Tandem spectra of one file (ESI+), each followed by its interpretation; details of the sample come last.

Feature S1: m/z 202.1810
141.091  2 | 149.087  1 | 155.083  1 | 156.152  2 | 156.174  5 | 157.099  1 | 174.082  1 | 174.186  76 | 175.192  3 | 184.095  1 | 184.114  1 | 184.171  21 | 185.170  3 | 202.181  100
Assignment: Ion C11H24NO2+, likely [M+H]+ of C11H23NO2; structure open. tR 3.1 min.
Peak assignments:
  156.174: C10H22N+
  174.186: C10H24NO+
  184.171: C11H22NO+
  202.181: C11H24NO2+ precursor
Candidates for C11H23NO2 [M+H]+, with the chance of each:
  CCCCCCCCN(C=O)CCO (in silico), p=18%
  other, p=82%

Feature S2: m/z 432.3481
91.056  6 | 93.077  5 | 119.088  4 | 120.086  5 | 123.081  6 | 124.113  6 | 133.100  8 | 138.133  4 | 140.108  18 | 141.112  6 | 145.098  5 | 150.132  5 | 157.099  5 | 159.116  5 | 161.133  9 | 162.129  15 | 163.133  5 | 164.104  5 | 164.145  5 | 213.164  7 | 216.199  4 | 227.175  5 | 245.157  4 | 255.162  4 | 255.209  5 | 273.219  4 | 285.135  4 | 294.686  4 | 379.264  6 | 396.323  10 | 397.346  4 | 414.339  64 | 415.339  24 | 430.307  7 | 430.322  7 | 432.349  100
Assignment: Composition C27H46NO3+; not identified further. tR 3.1 min.
Peak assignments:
  123.081: C8H11O+
  124.113: C8H14N+
  140.108: C8H14NO+
  159.116: C12H15+
  161.133: C12H17+
  164.145: C11H18N+
  213.164: C16H21+
  414.339: C27H44NO2+
  432.349: C27H46NO3+ precursor

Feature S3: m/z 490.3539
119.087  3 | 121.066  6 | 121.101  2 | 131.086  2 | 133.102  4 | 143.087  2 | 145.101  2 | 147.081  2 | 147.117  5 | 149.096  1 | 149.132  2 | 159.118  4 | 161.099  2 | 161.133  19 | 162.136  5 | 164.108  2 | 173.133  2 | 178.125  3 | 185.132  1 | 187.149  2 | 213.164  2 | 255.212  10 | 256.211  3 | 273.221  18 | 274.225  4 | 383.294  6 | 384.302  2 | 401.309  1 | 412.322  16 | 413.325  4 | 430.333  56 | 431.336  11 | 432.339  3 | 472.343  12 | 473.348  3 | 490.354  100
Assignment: Ion C29H48NO5+, likely [M+H]+ of C29H47NO5; structure open. tR 3.2 min.
Peak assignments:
  121.066: C8H9O+
  133.102: C10H13+
  147.117: C11H15+
  159.118: C12H15+
  161.133: C12H17+
  173.133: C13H17+
  255.212: C19H27+
  273.221: C19H29O+
  383.294: C26H39O2+
  412.322: C27H42NO2+
  430.333: C27H44NO3+
  472.343: C29H46NO4+
  490.354: C29H48NO5+ precursor
Candidates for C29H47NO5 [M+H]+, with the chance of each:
  CC(=O)OC1CC(CO)CNC12OC1CC3C4CCC5CC(O)CCC5(C)C4CCC3(C)C1C2C (in silico), p=15%
  CC(=O)OC1CCC2(C)C(CCC3C2CCC2(C)C3CC3OC4(NCC(CO)CC4O)C(C)C32)C1 (in silico), p=3%
  other, p=82%

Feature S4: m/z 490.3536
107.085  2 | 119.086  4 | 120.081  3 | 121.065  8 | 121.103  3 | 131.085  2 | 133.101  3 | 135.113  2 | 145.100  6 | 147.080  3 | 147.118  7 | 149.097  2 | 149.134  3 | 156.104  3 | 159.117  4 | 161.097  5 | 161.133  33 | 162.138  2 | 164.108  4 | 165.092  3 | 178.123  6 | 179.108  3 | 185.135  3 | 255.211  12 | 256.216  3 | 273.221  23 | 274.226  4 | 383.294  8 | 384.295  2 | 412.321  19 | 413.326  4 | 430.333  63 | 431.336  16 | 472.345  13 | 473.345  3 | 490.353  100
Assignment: Ion C29H48NO5+, likely [M+H]+ of C29H47NO5; structure open. Class: Steroids and steroid derivatives. tR 3.2 min.
Peak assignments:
  119.086: C9H11+
  120.081: C8H10N+
  121.065: C8H9O+
  133.101: C10H13+
  147.118: C11H15+
  149.134: C11H17+
  159.117: C12H15+
  161.097: C11H13O+
  161.133: C12H17+
  164.108: C10H14NO+
  165.092: C10H13O2+
  178.123: C11H16NO+
  179.108: C11H15O2+
  255.211: C19H27+
  273.221: C19H29O+
  383.294: C26H39O2+
  412.321: C27H42NO2+
  430.333: C27H44NO3+
  472.345: C29H46NO4+
  490.353: C29H48NO5+ precursor
Candidates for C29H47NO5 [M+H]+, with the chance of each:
  CC(=O)OC1CC(CO)CNC12OC1CC3C4CCC5CC(O)CCC5(C)C4CCC3(C)C1C2C (in silico), p=15%
  CC(=O)OC1CCC2(C)C(CCC3C2CCC2(C)C3CC3OC4(NCC(CO)CC4O)C(C)C32)C1 (in silico), p=3%
  other, p=82%

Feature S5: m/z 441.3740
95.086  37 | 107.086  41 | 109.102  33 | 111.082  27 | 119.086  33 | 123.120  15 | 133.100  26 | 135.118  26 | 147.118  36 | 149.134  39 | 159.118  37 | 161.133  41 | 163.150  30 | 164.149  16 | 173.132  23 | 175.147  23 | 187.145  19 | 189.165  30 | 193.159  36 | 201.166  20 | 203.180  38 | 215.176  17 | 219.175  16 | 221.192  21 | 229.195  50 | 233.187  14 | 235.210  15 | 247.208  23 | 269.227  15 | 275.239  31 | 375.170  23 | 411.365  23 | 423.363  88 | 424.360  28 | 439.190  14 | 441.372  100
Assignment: Composition C30H49O2+; not identified further. tR 3.3 min.
Peak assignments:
  95.086: C7H11+
  107.086: C8H11+
  109.102: C8H13+
  111.082: C7H11O+
  119.086: C9H11+
  133.100: C10H13+
  135.118: C10H15+
  147.118: C11H15+
  149.134: C11H17+
  159.118: C12H15+
  161.133: C12H17+
  173.132: C13H17+
  175.147: C13H19+
  189.165: C14H21+
  193.159: C13H21O+
  203.180: C15H23+
  219.175: C15H23O+
  229.195: C17H25+
  269.227: C20H29+
  275.239: C19H31O+
  411.365: C29H47O+
  423.363: C30H47O+
  441.372: C30H49O2+ precursor

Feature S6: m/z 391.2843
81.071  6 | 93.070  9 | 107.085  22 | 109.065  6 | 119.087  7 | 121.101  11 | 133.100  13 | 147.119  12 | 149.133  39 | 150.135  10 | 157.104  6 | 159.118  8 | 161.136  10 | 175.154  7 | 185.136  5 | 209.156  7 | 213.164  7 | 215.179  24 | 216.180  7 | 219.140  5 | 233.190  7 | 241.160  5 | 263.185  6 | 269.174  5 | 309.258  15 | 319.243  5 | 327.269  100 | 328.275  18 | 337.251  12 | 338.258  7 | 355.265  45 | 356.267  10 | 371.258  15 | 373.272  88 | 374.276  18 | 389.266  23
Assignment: Composition C24H39O4+; not identified further. tR 3.4 min.
Peak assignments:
  81.071: C6H9+
  93.070: C7H9+
  107.085: C8H11+
  109.065: C7H9O+
  119.087: C9H11+
  121.101: C9H13+
  149.133: C11H17+
  159.118: C12H15+
  213.164: C16H21+
  215.179: C16H23+
  219.140: C14H19O2+
  233.190: C16H25O+
  269.174: C15H25O4+
  309.258: C23H33+
  319.243: C24H31+
  327.269: C23H35O+
  355.265: C24H35O2+
  373.272: C24H37O3+

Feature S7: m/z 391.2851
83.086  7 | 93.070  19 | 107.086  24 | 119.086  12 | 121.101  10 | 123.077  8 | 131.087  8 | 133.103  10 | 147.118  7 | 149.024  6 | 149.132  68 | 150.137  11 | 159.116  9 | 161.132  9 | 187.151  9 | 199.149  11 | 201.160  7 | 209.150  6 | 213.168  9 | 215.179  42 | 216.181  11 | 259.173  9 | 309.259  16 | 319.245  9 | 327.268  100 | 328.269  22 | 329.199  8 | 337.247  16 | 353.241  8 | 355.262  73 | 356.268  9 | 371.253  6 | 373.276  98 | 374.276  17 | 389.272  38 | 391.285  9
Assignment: Composition C24H39O4+; not identified further. tR 3.5 min.
Peak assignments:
  83.086: C6H11+
  93.070: C7H9+
  107.086: C8H11+
  119.086: C9H11+
  121.101: C9H13+
  133.103: C10H13+
  147.118: C11H15+
  149.024: C8H5O3+
  149.132: C11H17+
  159.116: C12H15+
  161.132: C12H17+
  199.149: C15H19+
  215.179: C16H23+
  309.259: C23H33+
  319.245: C24H31+
  327.268: C23H35O+
  355.262: C24H35O2+
  373.276: C24H37O3+
  391.285: C24H39O4+ precursor

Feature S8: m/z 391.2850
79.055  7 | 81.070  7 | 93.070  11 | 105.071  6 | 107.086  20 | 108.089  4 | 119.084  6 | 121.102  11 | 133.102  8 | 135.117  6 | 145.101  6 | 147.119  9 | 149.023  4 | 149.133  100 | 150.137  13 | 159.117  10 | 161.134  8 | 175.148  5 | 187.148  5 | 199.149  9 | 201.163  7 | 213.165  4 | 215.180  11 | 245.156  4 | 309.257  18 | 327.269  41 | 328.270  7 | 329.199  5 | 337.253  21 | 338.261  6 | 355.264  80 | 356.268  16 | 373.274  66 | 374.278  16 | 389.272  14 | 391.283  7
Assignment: Ion C24H39O4+, likely [M+H]+ of C24H38O4; structure open. tR 3.5 min.
Peak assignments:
  79.055: C6H7+
  81.070: C6H9+
  93.070: C7H9+
  105.071: C8H9+
  107.086: C8H11+
  121.102: C9H13+
  133.102: C10H13+
  135.117: C10H15+
  145.101: C11H13+
  149.133: C11H17+
  159.117: C12H15+
  161.134: C12H17+
  175.148: C13H19+
  187.148: C14H19+
  199.149: C15H19+
  213.165: C16H21+
  215.180: C16H23+
  245.156: C16H21O2+
  309.257: C23H33+
  327.269: C23H35O+
  337.253: C24H33O+
  355.264: C24H35O2+
  373.274: C24H37O3+
  391.283: C24H39O4+ precursor
Candidates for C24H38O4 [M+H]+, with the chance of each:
  12-Ketolithocholic acid, CC(CCC(=O)O)C1CCC2C3CCC4CC(O)CCC4(C)C3CC(=O)C12C, p=21%
  3beta-Hydroxy-11-oxo-5beta-cholan-24-oic Acid, CC(CCC(=O)O)C1CCC2C3CCC4CC(O)CCC4(C)C3C(=O)CC12C, p=6%
  3a,7k-chenodeoxy-cholic-acid, CC(CCC(=O)O)C1CCC2C3C(=O)CC4CC(O)CCC4(C)C3CCC12C, p=6%
  7beta-Hydroxy-12-oxo-5beta-cholan-24-oic Acid, CC(CCC(=O)O)C1CCC2C3C(O)CC4CCCCC4(C)C3CC(=O)C12C, p=3%
  other, p=64%

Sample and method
Species: Homo sapiens
Acquired on: maXis
Preparation in this study: Fecal extracts analysed by untargeted LC-MS/MS on a Bruker maXis qTOF mass spectrometer.
Plant types per week: fewer than 5
Material: feces
Method: maXis qTOF LC-MS/MS
Project: Feature-Based Molecular Networking Workshop - American Gut subset with metadata for plant consumption
